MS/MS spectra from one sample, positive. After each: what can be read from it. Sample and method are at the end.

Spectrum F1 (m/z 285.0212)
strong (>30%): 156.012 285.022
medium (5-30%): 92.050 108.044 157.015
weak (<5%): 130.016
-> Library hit: Sulfachloropyridazine; C10H9ClN4O2S; [M+H]+; c1cc(N)ccc1S(=O)(=O)Nc1ccc(Cl)nn1. The isomer Sulfaclozine (Nc1ccc(S(=O)(=O)Nc2cncc(Cl)n2)cc1) fits about as well. tR 2.3 min.
Fragment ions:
92.050 C6H6N+
108.044 C6H6NO+
130.016 C4H5ClN3+
156.012 C6H6NO2S+
285.022 C10H10ClN4O2S+ (precursor)

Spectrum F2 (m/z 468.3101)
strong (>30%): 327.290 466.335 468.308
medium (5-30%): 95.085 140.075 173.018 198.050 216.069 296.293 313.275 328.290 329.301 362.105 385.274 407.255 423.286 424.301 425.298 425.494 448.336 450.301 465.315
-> Fragments are those of a lysophosphatidylethanolamine. Mass fits LPE 17:0, C22H46NO7P, as [M+H]+. tR 7.6 min.
Fragment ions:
95.085 C7H11+
313.275 C19H37O3+
327.290 C20H39O3+
407.255 C20H40O6P+ loss of C2H7NO
468.308 C22H47NO7P+ (precursor)

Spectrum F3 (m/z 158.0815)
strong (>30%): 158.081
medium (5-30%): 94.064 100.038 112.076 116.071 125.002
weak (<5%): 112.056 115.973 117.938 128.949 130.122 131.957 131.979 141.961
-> C7H12NO3+; most likely C7H11NO3 as [M+H]+. No structure assigned. Likely class: Carboxylic acids and derivatives. Confidence 0.93. tR 1.5 min.
Ranked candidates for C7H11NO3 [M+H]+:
N-acetylproline, CC(=O)N1CCCC1C(=O)O 0.33
something else 0.67
Fragment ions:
100.038 C4H6NO2+ loss of C3H6O
112.076 C6H10NO+ loss of CH2O2
116.071 C5H10NO2+ loss of C2H2O
158.081 C7H12NO3+ (precursor)

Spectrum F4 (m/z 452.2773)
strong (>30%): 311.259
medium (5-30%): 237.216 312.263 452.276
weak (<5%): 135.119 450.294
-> Lipid: LPE 16:1 (C21H42NO7P, [M+H]+). tR 6.4 min.
Fragment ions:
311.259 C19H35O3+
452.276 C21H43NO7P+ (precursor)

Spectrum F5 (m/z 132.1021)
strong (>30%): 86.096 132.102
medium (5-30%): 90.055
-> C6H14NO2+; most likely C6H13NO2 as [M+H]+. No structure assigned. Confidence 0.99. tR 0.3 min.
Ranked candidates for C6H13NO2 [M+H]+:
2-(propylamino)propanoic acid, CCCNC(C)C(=O)O 0.10
Leucine, CC(C)CC(N)C(=O)O 0.09
something else 0.81
Fragment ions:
86.096 C5H12N+ loss of CH2O2
90.055 C3H8NO2+ loss of C3H6
132.102 C6H14NO2+ (precursor)

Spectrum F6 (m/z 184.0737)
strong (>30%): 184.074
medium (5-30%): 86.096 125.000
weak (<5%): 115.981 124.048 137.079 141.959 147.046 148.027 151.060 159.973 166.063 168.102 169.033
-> The ion is C5H15NO4P+. Confidence 0.96. tR 0.3 min.
Fragment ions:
86.096 C5H12N+ loss of H3PO4
125.000 C2H6O4P+ loss of C3H9N
166.063 C5H13NO3P+ loss of H2O
184.074 C5H15NO4P+ (precursor)

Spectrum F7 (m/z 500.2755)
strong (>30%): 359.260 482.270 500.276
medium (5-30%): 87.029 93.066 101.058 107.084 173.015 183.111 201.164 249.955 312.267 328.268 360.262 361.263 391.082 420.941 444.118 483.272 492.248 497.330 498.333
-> LPE 20:5, C25H42NO7P, [M+H]+; lysophosphatidylethanolamine by its class-specific fragments. tR 6.5 min.
Fragment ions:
201.164 C15H21+
500.276 C25H43NO7P+ (precursor)

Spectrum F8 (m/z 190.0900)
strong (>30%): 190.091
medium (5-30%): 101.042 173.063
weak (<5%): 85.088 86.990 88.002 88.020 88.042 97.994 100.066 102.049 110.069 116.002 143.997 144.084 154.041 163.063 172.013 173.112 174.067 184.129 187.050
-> C8H16NO2S+; most likely C8H15NO2S as [M+H]+. No structure assigned. Likely class: Carboxylic acids and derivatives. Confidence 0.95. tR 1.6 min.
Fragment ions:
86.990 C3H3OS+
101.042 C5H9S+ loss of C3H7NO2
144.084 C7H14NS+ loss of CH2O2
173.063 C8H13O2S+ loss of NH3
190.091 C8H16NO2S+ (precursor)

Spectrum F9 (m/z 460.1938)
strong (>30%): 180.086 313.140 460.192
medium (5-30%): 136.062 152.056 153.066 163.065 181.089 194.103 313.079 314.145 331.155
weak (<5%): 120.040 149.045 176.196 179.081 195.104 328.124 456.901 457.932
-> [M+H]+ of C20H25N7O6: 5-methyltetrahydrofolic acid, CN1c2c(nc(N)[nH]c2=O)NCC1CNc1ccc(C(=O)NC(CCC(=O)O)C(=O)O)cc1, or an isomer much like it. Likely class: Pteridines and derivatives. Confidence 0.93. tR 1.3 min.
Ranked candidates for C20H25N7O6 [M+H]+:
5-methyltetrahydrofolic acid, CN1c2c(nc(N)[nH]c2=O)NCC1CNc1ccc(C(=O)NC(CCC(=O)O)C(=O)O)cc1 0.45
something else 0.55
Fragment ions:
136.062 C5H6N5+
152.056 C4H10NO5+
153.066 C7H9N2O2+
180.086 C6H14NO5+
460.192 C20H26N7O6+ (precursor)

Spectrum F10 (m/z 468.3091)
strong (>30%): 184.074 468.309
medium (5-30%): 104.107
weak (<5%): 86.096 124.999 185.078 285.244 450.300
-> [M+H]+ of LPC 14:0, C22H46NO7P (rule-based lipid annotation). tR 6.4 min.
Fragment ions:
104.107 C5H14NO+
124.999 C2H6O4P+
184.074 C5H15NO4P+
285.244 C17H33O3+
450.300 C22H45NO6P+ loss of H2O
468.309 C22H47NO7P+ (precursor)

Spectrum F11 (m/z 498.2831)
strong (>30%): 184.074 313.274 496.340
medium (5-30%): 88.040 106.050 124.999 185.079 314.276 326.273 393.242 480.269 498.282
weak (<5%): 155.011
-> Lipid LPS 16:0 (C22H44NO9P, [M+H]+); chains and positions are not fixed. Confidence 0.91. tR 7.1 min.
Fragment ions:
88.040 C3H6NO2+
106.050 C3H8NO3+
124.999 C2H6O4P+
184.074 C5H15NO4P+
313.274 C19H37O3+
393.242 C19H38O6P+
498.282 C22H45NO9P+ (precursor)

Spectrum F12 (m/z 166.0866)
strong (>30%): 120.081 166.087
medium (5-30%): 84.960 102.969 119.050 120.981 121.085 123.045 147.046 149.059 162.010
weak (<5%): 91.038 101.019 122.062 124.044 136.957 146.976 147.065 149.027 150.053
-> C9H12NO2+; most likely C9H11NO2 as [M+H]+. No structure assigned. Confidence 0.94. tR 0.6 min.
Ranked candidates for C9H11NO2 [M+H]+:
Phenylalanine, NC(Cc1ccccc1)C(=O)O 0.12
something else 0.88
Fragment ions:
119.050 C8H7O+ loss of CH5NO
120.081 C8H10N+ loss of CH2O2
123.045 C7H7O2+ loss of C2H5N
149.059 C9H9O2+ loss of NH3
166.087 C9H12NO2+ (precursor)

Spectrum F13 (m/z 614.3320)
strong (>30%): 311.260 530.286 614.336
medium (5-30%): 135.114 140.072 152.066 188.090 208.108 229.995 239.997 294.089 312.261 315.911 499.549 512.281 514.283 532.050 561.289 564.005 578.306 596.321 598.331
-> Unknown. tR 6.4 min.

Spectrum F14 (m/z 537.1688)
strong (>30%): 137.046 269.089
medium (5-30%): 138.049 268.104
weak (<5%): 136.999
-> The ion is C20H25N8O10+. Confidence 0.91. tR 0.8 min.
Ranked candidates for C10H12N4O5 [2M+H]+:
Inosine, O=c1nc[nH]c2c1ncn2C1OC(CO)C(O)C1O 0.30
something else 0.70
Fragment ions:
137.046 C5H5N4O+
269.089 C10H13N4O5+

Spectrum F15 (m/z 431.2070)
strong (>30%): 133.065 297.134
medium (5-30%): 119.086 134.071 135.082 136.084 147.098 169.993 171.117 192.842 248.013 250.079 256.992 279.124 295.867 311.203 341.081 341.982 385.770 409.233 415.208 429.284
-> The ion is C24H31O7+. Confidence 0.95. tR 5.7 min.
Fragment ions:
119.086 C9H11+
133.065 C9H9O+
171.117 C13H15+
297.134 C15H21O6+

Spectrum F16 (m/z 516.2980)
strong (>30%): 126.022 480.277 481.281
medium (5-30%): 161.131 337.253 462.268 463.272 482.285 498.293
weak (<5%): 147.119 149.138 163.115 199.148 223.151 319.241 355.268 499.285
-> [M+H]+ of C26H45NO7S: taurohyocholic acid, CC(CCC(=O)NCCS(=O)(=O)O)C1CCC2C3C(O)C(O)C4CC(O)CCC4(C)C3CCC12C, or an isomer much like it. Confidence 0.94. tR 3.6 min.
Ranked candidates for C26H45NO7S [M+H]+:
taurohyocholic acid, CC(CCC(=O)NCCS(=O)(=O)O)C1CCC2C3C(O)C(O)C4CC(O)CCC4(C)C3CCC12C 0.31
CC(CCC(=O)NCCS(=O)(=O)O)C1CCC2C3CC(O)C4CC(O)CCC4(C)C3CC(O)C12C 0.07
CC(CCC(=O)NCCS(=O)(=O)O)C1CCC2C3(O)CCC4CC(O)CCC4(C)C3CC(O)C12C 0.05
something else 0.57
Fragment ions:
126.022 C2H8NO3S+
163.115 C8H19OS+
223.151 C14H23S+
337.253 C24H33O+
355.268 C21H39O2S+
462.268 C26H40NO4S+ loss of 3 H2O
480.277 C26H42NO5S+ loss of 2 H2O

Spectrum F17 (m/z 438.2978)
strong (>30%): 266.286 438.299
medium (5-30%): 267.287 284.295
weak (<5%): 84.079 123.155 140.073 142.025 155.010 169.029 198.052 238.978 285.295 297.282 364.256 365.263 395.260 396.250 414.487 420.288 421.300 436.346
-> C21H45NO6P+; most likely C21H44NO6P as [M+H]+. No structure assigned. Likely class: Glycerophospholipids. Confidence 0.93. tR 7.5 min.
Fragment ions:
155.010 C3H8O5P+
266.286 C18H36N+
284.295 C18H38NO+
420.288 C21H43NO5P+ loss of H2O
438.299 C21H45NO6P+ (precursor)

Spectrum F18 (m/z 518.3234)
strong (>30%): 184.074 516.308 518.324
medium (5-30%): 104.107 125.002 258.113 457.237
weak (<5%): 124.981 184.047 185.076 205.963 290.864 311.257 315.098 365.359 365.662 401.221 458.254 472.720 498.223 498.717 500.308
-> Lipid: LPC 18:3 (C26H48NO7P, [M+H]+). tR 6.6 min.
Fragment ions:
104.107 C5H14NO+
184.074 C5H15NO4P+
258.113 C15H16NO3+
311.257 C19H35O3+
518.324 C26H49NO7P+ (precursor)

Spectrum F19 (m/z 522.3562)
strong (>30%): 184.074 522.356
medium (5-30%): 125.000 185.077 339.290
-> The ion is C26H53NO7P+. Likely class: Glycerophospholipids. Confidence 1.00. tR 7.3 min.
Fragment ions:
125.000 C2H6O4P+
184.074 C5H15NO4P+
339.290 C21H39O3+
522.356 C26H53NO7P+ (precursor)

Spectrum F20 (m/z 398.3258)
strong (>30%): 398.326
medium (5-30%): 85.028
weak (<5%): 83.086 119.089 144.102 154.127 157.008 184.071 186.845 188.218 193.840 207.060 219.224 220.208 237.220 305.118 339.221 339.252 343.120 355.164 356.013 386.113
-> [M+H]+ of CAR 16:1, C23H43NO4 (rule-based lipid annotation). tR 7.1 min.
Fragment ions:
83.086 C6H11+
85.028 C4H5O2+
144.102 C7H14NO2+
398.326 C23H44NO4+ (precursor)

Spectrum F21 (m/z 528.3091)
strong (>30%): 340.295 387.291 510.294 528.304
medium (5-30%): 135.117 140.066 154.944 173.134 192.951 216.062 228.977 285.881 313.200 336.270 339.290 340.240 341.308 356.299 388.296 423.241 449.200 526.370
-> Fragments are those of a lysophosphatidylethanolamine. Mass fits LPE 22:5, C27H46NO7P, as [M+H]+. tR 7.2 min.
Fragment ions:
135.117 C10H15+
216.062 C5H15NO6P+
228.977 C7H4NO6P+•
336.270 C24H34N+
339.290 C21H39O3+
341.308 C24H39N+•
387.291 C25H39O3+
528.304 C27H47NO7P+ (precursor)

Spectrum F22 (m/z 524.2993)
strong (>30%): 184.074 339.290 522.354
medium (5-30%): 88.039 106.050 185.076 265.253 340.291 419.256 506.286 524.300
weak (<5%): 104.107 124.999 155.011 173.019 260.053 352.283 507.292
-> C24H47NO9P+; most likely C24H46NO9P as [M+H]+. No structure assigned. Likely class: Glycerophospholipids. Confidence 0.99. tR 7.4 min.
Fragment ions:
88.039 C3H6NO2+
106.050 C3H8NO3+
184.074 C5H15NO4P+
265.253 C18H33O+
339.290 C21H39O3+
419.256 C21H40O6P+
524.300 C24H47NO9P+ (precursor)

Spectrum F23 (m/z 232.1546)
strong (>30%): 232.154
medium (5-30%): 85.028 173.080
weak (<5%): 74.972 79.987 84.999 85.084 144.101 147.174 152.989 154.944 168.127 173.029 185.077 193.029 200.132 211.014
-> Lipid: CAR 4:0 (C11H21NO4, [M+H]+). tR 1.3 min.
Fragment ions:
85.028 C4H5O2+
144.101 C7H14NO2+ loss of C4H8O2
173.080 C8H13O4+ loss of C3H9N
232.154 C11H22NO4+ (precursor)

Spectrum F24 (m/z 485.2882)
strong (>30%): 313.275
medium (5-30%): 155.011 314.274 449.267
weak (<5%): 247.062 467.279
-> C22H45O9P, [M+H]+: LPG 16:0 or an isomer (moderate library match). Branching and the place of the chain on the backbone are not determined. (lysophosphatidylglycerol). tR 7.6 min.
Fragment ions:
155.011 C3H8O5P+
313.275 C19H37O3+
449.267 C22H42O7P+ loss of 2 H2O

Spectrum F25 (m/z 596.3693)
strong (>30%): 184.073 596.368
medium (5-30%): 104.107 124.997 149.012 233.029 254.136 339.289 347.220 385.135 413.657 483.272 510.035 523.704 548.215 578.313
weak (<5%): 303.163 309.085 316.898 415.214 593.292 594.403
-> LPC 24:6, C32H54NO7P, [M+H]+; lysophosphatidylcholine by its class-specific fragments. tR 7.6 min.
Fragment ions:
104.107 C5H14NO+
184.073 C5H15NO4P+
339.289 C21H39O3+
596.368 C32H55NO7P+ (precursor)

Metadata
Organism: Mus musculus
Acquired on: maXis
Study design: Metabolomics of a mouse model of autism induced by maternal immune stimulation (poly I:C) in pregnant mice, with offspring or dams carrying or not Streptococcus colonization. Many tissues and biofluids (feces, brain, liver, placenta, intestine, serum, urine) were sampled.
Treatment: saline, Streptococcus
Material: fetal intestine
Title: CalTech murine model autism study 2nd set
